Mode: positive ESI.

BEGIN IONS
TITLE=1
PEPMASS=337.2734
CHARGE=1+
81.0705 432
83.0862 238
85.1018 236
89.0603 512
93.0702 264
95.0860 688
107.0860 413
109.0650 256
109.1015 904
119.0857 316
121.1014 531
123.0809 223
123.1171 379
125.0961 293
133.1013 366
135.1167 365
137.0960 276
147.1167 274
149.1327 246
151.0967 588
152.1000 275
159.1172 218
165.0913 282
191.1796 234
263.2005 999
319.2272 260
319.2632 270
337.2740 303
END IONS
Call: Composition C21H37O3+; not identified further. RT 10.7 min.
Annotated peaks: 81.0705 C6H9+; 83.0862 C6H11+; 85.1018 C6H13+; 93.0702 C7H9+; 95.0860 C7H11+; 107.0860 C8H11+; 109.0650 C7H9O+; 109.1015 C8H13+; 119.0857 C9H11+; 123.0809 C8H11O+; 123.1171 C9H15+; 125.0961 C8H13O+; 135.1167 C10H15+; 137.0960 C9H13O+; 147.1167 C11H15+ (loss of C10H22O3); 149.1327 C11H17+ (loss of C10H20O3); 165.0913 C10H13O2+ (loss of C11H24O); 191.1796 C14H23+ (loss of C7H14O3); 263.2005 C17H27O2+ (loss of C4H10O); 319.2632 C21H35O2+ (loss of H2O); 337.2740 precursor

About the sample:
Source given for the study: environmental samples
Acquired on: Q Exactive
Preparation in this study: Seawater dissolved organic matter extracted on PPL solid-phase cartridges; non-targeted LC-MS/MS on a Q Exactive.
Extract: PPL solid-phase extraction
Setting: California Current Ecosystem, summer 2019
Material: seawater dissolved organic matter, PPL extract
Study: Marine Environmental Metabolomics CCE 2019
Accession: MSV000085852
